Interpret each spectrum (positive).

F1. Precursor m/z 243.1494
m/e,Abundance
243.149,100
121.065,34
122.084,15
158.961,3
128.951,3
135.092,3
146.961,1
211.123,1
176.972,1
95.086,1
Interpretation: C15H19N2O+; most likely C15H18N2O as [M+H]+. No structure assigned. RT 5.9 min.
Peak formulas, by exact mass: m/z 121.065 C8H9O+ | m/z 122.084 C7H10N2+• | m/z 135.092 C8H11N2+ | m/z 243.149 C15H19N2O+ (precursor)

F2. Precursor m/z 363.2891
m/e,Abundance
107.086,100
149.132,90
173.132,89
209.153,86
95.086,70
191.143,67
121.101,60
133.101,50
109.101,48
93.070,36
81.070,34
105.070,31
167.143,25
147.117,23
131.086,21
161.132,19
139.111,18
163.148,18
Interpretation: Level 3: related to FA 20:3, with +C3H4O (+56.0262 Da). Formula C23H38O3, [M+H]+. The scaffold is a hypothesis. RT 5.6 min.
Peak formulas, by exact mass: m/z 81.070 C6H9+ | m/z 93.070 C7H9+ | m/z 95.086 C7H11+ | m/z 105.070 C8H9+ | m/z 107.086 C8H11+ | m/z 109.101 C8H13+ | m/z 121.101 C9H13+ | m/z 131.086 C10H11+ | m/z 133.101 C10H13+ | m/z 139.111 C9H15O+ | m/z 147.117 C11H15+ | m/z 149.132 C11H17+ | m/z 161.132 C12H17+ | m/z 163.148 C12H19+ | m/z 167.143 C11H19O+ | m/z 173.132 C13H17+ | m/z 191.143 C13H19O+ | m/z 209.153 C13H21O2+

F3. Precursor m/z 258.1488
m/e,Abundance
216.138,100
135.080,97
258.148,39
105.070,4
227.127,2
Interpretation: The ion is C16H20NO2+. RT 6.1 min.
Peak formulas, by exact mass: m/z 105.070 C8H9+ | m/z 135.080 C9H11O+ | m/z 216.138 C14H18NO+ (loss of C2H2O) | m/z 258.148 C16H20NO2+ (precursor)

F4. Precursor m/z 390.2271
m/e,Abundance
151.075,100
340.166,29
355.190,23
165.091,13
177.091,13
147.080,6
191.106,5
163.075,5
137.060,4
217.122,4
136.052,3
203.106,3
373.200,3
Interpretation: The ion is C22H32NO5+. RT 6.3 min.
Peak formulas, by exact mass: m/z 147.080 C10H11O+ | m/z 151.075 C9H11O2+ | m/z 163.075 C10H11O2+ | m/z 165.091 C10H13O2+ | m/z 177.091 C11H13O2+ | m/z 191.106 C12H15O2+ | m/z 340.166 C21H24O4+• | m/z 355.190 C22H27O4+ (loss of H2O + NH3)

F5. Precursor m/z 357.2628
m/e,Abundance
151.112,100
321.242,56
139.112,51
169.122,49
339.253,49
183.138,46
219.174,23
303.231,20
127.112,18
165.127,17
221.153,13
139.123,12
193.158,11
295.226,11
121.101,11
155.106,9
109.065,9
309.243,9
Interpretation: C20H37O5+; most likely C20H36O5 as [M+H]+. No structure assigned. RT 5.6 min.
Candidates for C20H36O5 [M+H]+, with the chance of each: 9% Lagochilin, CC1CCC2C(C)(CO)C(O)CCC2(C)C12CCC(CO)(CCO)O2 | 4% CC(C)(O)C1CCC(C)(C2CCC(C3(C)CCC(C(C)(C)O)O3)O2)O1 | 87% other
Peak formulas, by exact mass: m/z 109.065 C7H9O+ | m/z 121.101 C9H13+ | m/z 127.112 C8H15O+ | m/z 139.112 C9H15O+ | m/z 151.112 C10H15O+ | m/z 155.106 C9H15O2+ | m/z 165.127 C11H17O+ | m/z 169.122 C10H17O2+ | m/z 183.138 C11H19O2+ | m/z 193.158 C13H21O+ | m/z 295.226 C18H31O3+ (loss of C2H6O2) | m/z 303.231 C20H31O2+ (loss of 3 H2O) | m/z 309.243 C19H33O3+ (loss of CH4O2) | m/z 321.242 C20H33O3+ (loss of 2 H2O) | m/z 339.253 C20H35O4+ (loss of H2O)

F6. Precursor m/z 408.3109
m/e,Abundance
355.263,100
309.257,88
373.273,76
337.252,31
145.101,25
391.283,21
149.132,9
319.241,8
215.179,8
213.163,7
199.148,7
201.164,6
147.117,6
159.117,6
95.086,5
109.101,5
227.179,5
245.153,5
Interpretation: Level 3: C24H38O4 | [M+NH4]+ | 12-Ketolithocholic acid or isomer | CC(CCC(=O)O)C1CCC2C3CCC4CC(O)CCC4(C)C3CC(=O)C12C. RT 6.3 min.
Peak formulas, by exact mass: m/z 95.086 C7H11+ | m/z 109.101 C8H13+ | m/z 145.101 C11H13+ | m/z 147.117 C11H15+ | m/z 149.132 C11H17+ | m/z 159.117 C12H15+ | m/z 199.148 C15H19+ | m/z 201.164 C15H21+ | m/z 213.163 C16H21+ | m/z 215.179 C16H23+ | m/z 309.257 C23H33+ (loss of CH9NO4) | m/z 337.252 C24H33O+ (loss of H9NO3) | m/z 355.263 C24H35O2+ (loss of 2 H2O + NH3) | m/z 373.273 C24H37O3+ (loss of H2O + NH3) | m/z 391.283 C24H39O4+ (loss of NH3)

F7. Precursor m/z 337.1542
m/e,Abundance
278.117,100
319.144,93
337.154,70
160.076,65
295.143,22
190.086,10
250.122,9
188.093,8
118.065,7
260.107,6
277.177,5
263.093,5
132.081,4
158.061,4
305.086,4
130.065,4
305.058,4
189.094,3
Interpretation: C20H21N2O3+; most likely C20H20N2O3 as [M+H]+. No structure assigned. RT 5.6 min.
Peak formulas, by exact mass: m/z 118.065 C8H8N+ | m/z 160.076 C10H10NO+ | m/z 190.086 C11H12NO2+ | m/z 250.122 C17H16NO+ (loss of C3H5NO2) | m/z 260.107 C18H14NO+ (loss of C2H7NO2) | m/z 278.117 C18H16NO2+ (loss of C2H5NO) | m/z 295.143 C18H19N2O2+ (loss of C2H2O) | m/z 319.144 C20H19N2O2+ (loss of H2O) | m/z 337.154 C20H21N2O3+ (precursor)

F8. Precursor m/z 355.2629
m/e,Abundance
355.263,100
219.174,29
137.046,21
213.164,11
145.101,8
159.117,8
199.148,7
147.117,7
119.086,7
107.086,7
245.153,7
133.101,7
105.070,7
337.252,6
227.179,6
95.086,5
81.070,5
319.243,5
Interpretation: C24H35O2+; most likely C24H38O4 as [M+H-2H2O]+. No structure assigned. RT 6.0 min.
Candidates for C24H38O4 [M+H-2H2O]+, with the chance of each: 24% Apocholic acid, CC(CCC(=O)O)C1CCC2=C3CCC4CC(O)CCC4(C)C3CC(O)C21C | 12% CC(CCC(=O)O)C1CCC2C3C(O)CC4CCC=CC4(C)C3CC(O)C12C | 64% other
Peak formulas, by exact mass: m/z 81.070 C6H9+ | m/z 95.086 C7H11+ | m/z 105.070 C8H9+ | m/z 107.086 C8H11+ | m/z 119.086 C9H11+ | m/z 133.101 C10H13+ | m/z 145.101 C11H13+ | m/z 147.117 C11H15+ | m/z 159.117 C12H15+ | m/z 199.148 C15H19+ | m/z 213.164 C16H21+ | m/z 219.174 C15H23O+ | m/z 227.179 C17H23+ | m/z 245.153 C16H21O2+ | m/z 319.243 C24H31+ (loss of 2 H2O) | m/z 337.252 C24H33O+ (loss of H2O) | m/z 355.263 C24H35O2+ (precursor)

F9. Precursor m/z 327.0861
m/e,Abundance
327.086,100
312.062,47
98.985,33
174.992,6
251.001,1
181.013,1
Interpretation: C18H15O6+; most likely C18H14O6 as [M+H]+. No structure assigned. RT 6.2 min.
Candidates for C18H14O6 [M+H]+, with the chance of each: 12% COc1ccc(-c2cc(=O)c3c(OC)c4c(cc3o2)OCO4)cc1 (in silico) | 4% Tlatlancuayin, COc1ccccc1-c1coc2cc3c(c(OC)c2c1=O)OCO3 | 3% Irisolone methyl ether, COc1ccc(-c2coc3cc4c(c(OC)c3c2=O)OCO4)cc1 | 81% other
Peak formulas, by exact mass: m/z 312.062 C17H12O6+• | m/z 327.086 C18H15O6+ (precursor)

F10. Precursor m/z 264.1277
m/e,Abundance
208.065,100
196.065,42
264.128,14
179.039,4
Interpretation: C12H18N5S+; most likely C12H17N5S as [M+H]+. No structure assigned. Class: Imidazopyrimidines. RT 6.0 min.
Candidates for C12H17N5S [M+H]+, with the chance of each: 50% CSc1nc(NCC=C(C)C)c2ncn(C)c2n1 | 9% CSc1nc(NCC=C(C)C)c2c(ncn2C)n1 | 3% CSc1nc(NCC=C(C)C)c2n[nH]c(C)c2n1 | 38% other
Peak formulas, by exact mass: m/z 179.039 C7H7N4S+ (loss of C5H11N) | m/z 196.065 C7H10N5S+ (loss of C5H8) | m/z 208.065 C8H10N5S+ (loss of C4H8) | m/z 264.128 C12H18N5S+ (precursor)

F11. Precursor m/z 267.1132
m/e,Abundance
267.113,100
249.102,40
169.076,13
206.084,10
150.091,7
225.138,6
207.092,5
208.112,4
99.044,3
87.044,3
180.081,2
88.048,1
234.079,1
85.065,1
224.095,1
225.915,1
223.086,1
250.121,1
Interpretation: C16H15N2O2+; most likely C16H14N2O2 as [M+H]+. No structure assigned. RT 5.9 min.
Candidates for C16H14N2O2 [M+H]+, with the chance of each: 12% CC(=O)CCC(=O)c1nccc2c1[nH]c1ccccc12 (in silico) | 88% other
Peak formulas, by exact mass: m/z 87.044 C4H7O2+ | m/z 99.044 C5H7O2+ | m/z 169.076 C11H9N2+ (loss of C5H6O2) | m/z 180.081 C13H10N+ (loss of C3H5NO2) | m/z 206.084 C14H10N2+• | m/z 207.092 C14H11N2+ (loss of C2H4O2) | m/z 208.112 C15H14N+ (loss of CHNO2) | m/z 249.102 C16H13N2O+ (loss of H2O) | m/z 267.113 C16H15N2O2+ (precursor)

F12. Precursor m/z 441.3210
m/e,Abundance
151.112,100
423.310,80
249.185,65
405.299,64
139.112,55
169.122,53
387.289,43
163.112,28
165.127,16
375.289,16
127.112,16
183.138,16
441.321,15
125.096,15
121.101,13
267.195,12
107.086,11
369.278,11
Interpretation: The ion is C25H45O6+. Another ion of the same compound would help confirm this. RT 6.2 min.
Peak formulas, by exact mass: m/z 107.086 C8H11+ | m/z 121.101 C9H13+ | m/z 125.096 C8H13O+ | m/z 127.112 C8H15O+ | m/z 139.112 C9H15O+ | m/z 151.112 C10H15O+ | m/z 163.112 C11H15O+ | m/z 165.127 C11H17O+ | m/z 169.122 C10H17O2+ | m/z 183.138 C11H19O2+ | m/z 249.185 C16H25O2+ | m/z 267.195 C16H27O3+ | m/z 369.278 C25H37O2+ (loss of H8O4) | m/z 375.289 C24H39O3+ (loss of CH6O3) | m/z 387.289 C25H39O3+ (loss of 3 H2O) | m/z 405.299 C25H41O4+ (loss of 2 H2O) | m/z 423.310 C25H43O5+ (loss of H2O) | m/z 441.321 C25H45O6+ (precursor)

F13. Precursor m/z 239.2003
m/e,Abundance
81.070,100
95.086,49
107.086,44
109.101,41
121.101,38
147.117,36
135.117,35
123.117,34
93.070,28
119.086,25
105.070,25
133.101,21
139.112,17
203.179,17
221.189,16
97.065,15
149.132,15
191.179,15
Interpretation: The ion is C15H27O2+. RT 5.8 min.
Peak formulas, by exact mass: m/z 81.070 C6H9+ | m/z 93.070 C7H9+ | m/z 95.086 C7H11+ | m/z 97.065 C6H9O+ | m/z 105.070 C8H9+ | m/z 107.086 C8H11+ | m/z 109.101 C8H13+ | m/z 119.086 C9H11+ | m/z 121.101 C9H13+ | m/z 123.117 C9H15+ | m/z 135.117 C10H15+ | m/z 139.112 C9H15O+ | m/z 149.132 C11H17+ (loss of C4H10O2) | m/z 191.179 C14H23+ (loss of CH4O2) | m/z 203.179 C15H23+ (loss of 2 H2O) | m/z 221.189 C15H25O+ (loss of H2O)

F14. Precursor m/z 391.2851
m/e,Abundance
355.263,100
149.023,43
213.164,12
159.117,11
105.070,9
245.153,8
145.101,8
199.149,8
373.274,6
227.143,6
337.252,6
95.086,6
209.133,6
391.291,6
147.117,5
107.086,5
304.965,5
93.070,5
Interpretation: The ion is C24H39O4+. RT 6.0 min.
Peak formulas, by exact mass: m/z 93.070 C7H9+ | m/z 95.086 C7H11+ | m/z 105.070 C8H9+ | m/z 107.086 C8H11+ | m/z 145.101 C11H13+ | m/z 147.117 C11H15+ | m/z 149.023 C8H5O3+ | m/z 159.117 C12H15+ | m/z 199.149 C15H19+ | m/z 209.133 C16H17+ | m/z 213.164 C16H21+ | m/z 245.153 C16H21O2+ | m/z 337.252 C24H33O+ (loss of 3 H2O) | m/z 355.263 C24H35O2+ (loss of 2 H2O) | m/z 373.274 C24H37O3+ (loss of H2O)

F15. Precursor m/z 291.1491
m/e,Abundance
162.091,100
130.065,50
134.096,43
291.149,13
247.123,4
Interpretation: The ion is C19H19N2O+. RT 6.1 min.
Peak formulas, by exact mass: m/z 130.065 C9H8N+ | m/z 134.096 C9H12N+ | m/z 162.091 C10H12NO+ | m/z 291.149 C19H19N2O+ (precursor)

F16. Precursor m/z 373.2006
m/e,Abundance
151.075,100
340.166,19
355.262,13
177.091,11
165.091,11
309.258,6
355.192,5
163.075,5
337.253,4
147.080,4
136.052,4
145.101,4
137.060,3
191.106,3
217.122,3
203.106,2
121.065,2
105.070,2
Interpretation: The ion is C22H29O5+. RT 6.3 min.
Peak formulas, by exact mass: m/z 145.101 C11H13+ | m/z 147.080 C10H11O+ | m/z 151.075 C9H11O2+ | m/z 163.075 C10H11O2+ | m/z 165.091 C10H13O2+ | m/z 177.091 C11H13O2+ | m/z 340.166 C21H24O4+• | m/z 355.192 C22H27O4+ (loss of H2O)

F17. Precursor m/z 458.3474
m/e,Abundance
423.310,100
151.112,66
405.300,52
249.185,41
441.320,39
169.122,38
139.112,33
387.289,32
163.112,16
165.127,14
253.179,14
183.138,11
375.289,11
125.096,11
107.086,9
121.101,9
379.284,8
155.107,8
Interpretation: C25H48NO6+; most likely C25H44O6 as [M+NH4]+. No structure assigned. RT 6.1 min.
Peak formulas, by exact mass: m/z 107.086 C8H11+ | m/z 121.101 C9H13+ | m/z 125.096 C8H13O+ | m/z 139.112 C9H15O+ | m/z 151.112 C10H15O+ | m/z 155.107 C9H15O2+ | m/z 163.112 C11H15O+ | m/z 165.127 C11H17O+ | m/z 169.122 C10H17O2+ | m/z 183.138 C11H19O2+ | m/z 249.185 C16H25O2+ | m/z 253.179 C15H25O3+ | m/z 375.289 C24H39O3+ (loss of CH9NO3) | m/z 379.284 C23H39O4+ (loss of C2H9NO2) | m/z 387.289 C25H39O3+ (loss of H9NO3) | m/z 405.300 C25H41O4+ (loss of 2 H2O + NH3) | m/z 423.310 C25H43O5+ (loss of H2O + NH3) | m/z 441.320 C25H45O6+ (loss of NH3)

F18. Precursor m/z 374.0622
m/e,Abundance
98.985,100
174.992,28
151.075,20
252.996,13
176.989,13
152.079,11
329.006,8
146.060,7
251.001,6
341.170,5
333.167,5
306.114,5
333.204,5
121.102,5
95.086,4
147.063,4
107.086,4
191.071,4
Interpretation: Unknown. RT 6.2 min.

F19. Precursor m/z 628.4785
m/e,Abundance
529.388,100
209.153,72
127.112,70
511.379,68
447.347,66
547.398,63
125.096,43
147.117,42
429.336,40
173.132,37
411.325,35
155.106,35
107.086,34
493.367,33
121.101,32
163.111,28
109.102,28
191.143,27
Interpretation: C35H66NO8+; most likely C35H62O8 as [M+NH4]+. No structure assigned. RT 6.3 min.
Peak formulas, by exact mass: m/z 107.086 C8H11+ | m/z 109.102 C8H13+ | m/z 121.101 C9H13+ | m/z 125.096 C8H13O+ | m/z 127.112 C8H15O+ | m/z 147.117 C11H15+ | m/z 155.106 C9H15O2+ | m/z 163.111 C11H15O+ | m/z 173.132 C13H17+ | m/z 191.143 C13H19O+ | m/z 209.153 C13H21O2+ | m/z 511.379 C33H51O4+ | m/z 529.388 C33H53O5+ (loss of C2H13NO3) | m/z 547.398 C33H55O6+ (loss of C2H11NO2)

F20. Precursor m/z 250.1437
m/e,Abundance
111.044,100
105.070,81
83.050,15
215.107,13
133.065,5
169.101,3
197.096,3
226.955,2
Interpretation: The ion is C14H20NO3+. RT 5.8 min.
Peak formulas, by exact mass: m/z 83.050 C5H7O+ | m/z 105.070 C8H9+ | m/z 111.044 C6H7O2+ | m/z 133.065 C9H9O+ | m/z 215.107 C14H15O2+ (loss of H2O + NH3)

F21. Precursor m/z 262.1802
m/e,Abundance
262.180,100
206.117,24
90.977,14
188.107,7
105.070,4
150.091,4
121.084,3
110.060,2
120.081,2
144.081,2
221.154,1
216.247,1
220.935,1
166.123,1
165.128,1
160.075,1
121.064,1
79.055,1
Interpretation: The ion is C16H24NO2+. RT 6.3 min.
Peak formulas, by exact mass: m/z 79.055 C6H7+ | m/z 105.070 C8H9+ | m/z 110.060 C6H8NO+ | m/z 120.081 C8H10N+ | m/z 121.064 C8H9O+ | m/z 144.081 C10H10N+ | m/z 150.091 C9H12NO+ | m/z 160.075 C10H10NO+ | m/z 165.128 C11H17O+ (loss of C5H7NO) | m/z 166.123 C10H16NO+ (loss of C6H8O) | m/z 188.107 C12H14NO+ (loss of C4H10O) | m/z 206.117 C12H16NO2+ (loss of C4H8) | m/z 221.154 C14H21O2+ (loss of C2H3N) | m/z 262.180 C16H24NO2+ (precursor)

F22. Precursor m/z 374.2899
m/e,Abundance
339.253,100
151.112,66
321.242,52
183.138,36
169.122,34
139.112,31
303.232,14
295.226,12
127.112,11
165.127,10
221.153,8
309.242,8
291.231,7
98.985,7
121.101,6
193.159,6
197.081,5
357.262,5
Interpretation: The ion is C20H40NO5+. RT 5.7 min.
Peak formulas, by exact mass: m/z 121.101 C9H13+ | m/z 127.112 C8H15O+ | m/z 139.112 C9H15O+ | m/z 151.112 C10H15O+ | m/z 165.127 C11H17O+ | m/z 169.122 C10H17O2+ | m/z 183.138 C11H19O2+ | m/z 193.159 C13H21O+ | m/z 197.081 C10H13O4+ | m/z 291.231 C19H31O2+ (loss of CH9NO3) | m/z 295.226 C18H31O3+ (loss of C2H9NO2) | m/z 303.232 C20H31O2+ (loss of H9NO3) | m/z 309.242 C19H33O3+ (loss of CH7NO2) | m/z 321.242 C20H33O3+ (loss of 2 H2O + NH3) | m/z 339.253 C20H35O4+ (loss of H2O + NH3) | m/z 357.262 C20H37O5+ (loss of NH3)

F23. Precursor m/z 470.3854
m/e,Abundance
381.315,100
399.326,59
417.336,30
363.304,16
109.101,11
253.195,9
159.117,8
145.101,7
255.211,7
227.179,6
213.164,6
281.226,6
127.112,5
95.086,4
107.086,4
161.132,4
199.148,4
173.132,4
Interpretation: C27H52NO5+; most likely C27H48O5 as [M+NH4]+. No structure assigned. RT 6.1 min.
Candidates for C27H48O5 [M+NH4]+, with the chance of each: 14% 5beta-Bufol, CC(CCCC(C)(O)CO)C1CCC2C3C(O)CC4CC(O)CCC4(C)C3CC(O)C12C | 8% 5b-Cholestane-3a,7a,12a,24,25-pentol, CC(CCC(O)C(C)(C)O)C1CCC2C3C(O)CC4CC(O)CCC4(C)C3CC(O)C12C | 5% 5b-Cholestane-3a,7a,12a,23R,25-pentol, CC(CC(O)CC(C)(C)O)C1CCC2C3C(O)CC4CC(O)CCC4(C)C3CC(O)C12C | 4% 5beta-cholestane-3alpha,7alpha,12alpha,24,26-pentol, CC(CO)C(O)CCC(C)C1CCC2C3C(O)CC4CC(O)CCC4(C)C3CC(O)C12C | 69% other
Peak formulas, by exact mass: m/z 95.086 C7H11+ | m/z 107.086 C8H11+ | m/z 109.101 C8H13+ | m/z 127.112 C8H15O+ | m/z 145.101 C11H13+ | m/z 159.117 C12H15+ | m/z 161.132 C12H17+ | m/z 213.164 C16H21+ | m/z 227.179 C17H23+ | m/z 253.195 C19H25+ | m/z 255.211 C19H27+ | m/z 381.315 C27H41O+ (loss of H11NO4) | m/z 399.326 C27H43O2+ (loss of H9NO3) | m/z 417.336 C27H45O3+ (loss of 2 H2O + NH3)

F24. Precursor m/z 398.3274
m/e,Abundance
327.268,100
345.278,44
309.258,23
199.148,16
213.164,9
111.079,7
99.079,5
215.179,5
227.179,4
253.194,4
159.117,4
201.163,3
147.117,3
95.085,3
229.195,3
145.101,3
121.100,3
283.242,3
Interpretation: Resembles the [M+NH4]+ spectrum of trihydroxycholestanoic acid (CC(CCCC(C)C1CCC2C3C(O)CC4CC(O)CCC4(C)C3CC(O)C12C)C(=O)O, m/z 468.3684); the precursor differs by -C4H6O. That gives C23H40O4 ([M+NH4]+). The scaffold is a hypothesis. RT 5.7 min.
Peak formulas, by exact mass: m/z 95.085 C7H11+ | m/z 145.101 C11H13+ | m/z 147.117 C11H15+ | m/z 159.117 C12H15+ | m/z 199.148 C15H19+ | m/z 201.163 C15H21+ | m/z 213.164 C16H21+ | m/z 215.179 C16H23+ | m/z 309.258 C23H33+ (loss of H11NO4) | m/z 327.268 C23H35O+ (loss of H9NO3) | m/z 345.278 C23H37O2+ (loss of 2 H2O + NH3)

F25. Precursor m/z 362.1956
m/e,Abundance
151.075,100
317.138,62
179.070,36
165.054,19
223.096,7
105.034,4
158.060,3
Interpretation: The ion is C20H28NO5+. RT 5.8 min.
Peak formulas, by exact mass: m/z 151.075 C9H11O2+ | m/z 165.054 C9H9O3+ | m/z 179.070 C10H11O3+ | m/z 223.096 C12H15O4+ | m/z 317.138 C18H21O5+ (loss of C2H7N)

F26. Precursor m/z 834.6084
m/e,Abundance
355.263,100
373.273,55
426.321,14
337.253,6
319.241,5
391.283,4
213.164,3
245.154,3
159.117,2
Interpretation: The ion is C48H84NO10+. RT 6.0 min.
Peak formulas, by exact mass: m/z 319.241 C24H31+ | m/z 337.253 C24H33O+ | m/z 355.263 C24H35O2+ | m/z 373.273 C24H37O3+ | m/z 426.321 C24H44NO5+

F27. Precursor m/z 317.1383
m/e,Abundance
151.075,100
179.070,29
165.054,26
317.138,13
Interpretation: Level 2: 1,2-bis(3,4-dimethoxyphenyl)ethanone | C18H20O5 | [M+H]+ | c1cc(OC)c(OC)cc1CC(=O)c1ccc(OC)c(OC)c1 Possibly an in-source product of F25. RT 5.8 min.
Peak formulas, by exact mass: m/z 151.075 C9H11O2+ | m/z 165.054 C9H9O3+ | m/z 179.070 C10H11O3+ | m/z 317.138 C18H21O5+ (precursor)

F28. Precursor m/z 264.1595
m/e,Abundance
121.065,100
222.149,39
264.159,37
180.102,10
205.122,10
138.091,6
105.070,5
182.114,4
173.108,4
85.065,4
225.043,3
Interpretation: The ion is C15H22NO3+. RT 5.8 min.
Peak formulas, by exact mass: m/z 105.070 C8H9+ | m/z 121.065 C8H9O+ | m/z 138.091 C8H12NO+ | m/z 180.102 C10H14NO2+ (loss of C5H8O) | m/z 205.122 C13H17O2+ (loss of C2H5NO) | m/z 222.149 C13H20NO2+ (loss of C2H2O) | m/z 264.159 C15H22NO3+ (precursor)

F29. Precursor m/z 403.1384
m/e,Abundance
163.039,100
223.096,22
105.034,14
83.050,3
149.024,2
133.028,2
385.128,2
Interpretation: Ion formula probably C21H23O8+. Another ion of the same compound would help confirm this. RT 5.8 min.
Peak formulas, by exact mass: m/z 105.034 C7H5O+ | m/z 163.039 C9H7O3+ | m/z 223.096 C12H15O4+

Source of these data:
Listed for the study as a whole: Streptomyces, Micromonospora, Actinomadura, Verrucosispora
Acquired on: Q Exactive
Medium: medium A1
Extract: ethyl acetate
Material: bacterial culture crude extract
Strain: PTE-021
Method: Q Exactive, C18, positive mode
Time: 7 days
Study: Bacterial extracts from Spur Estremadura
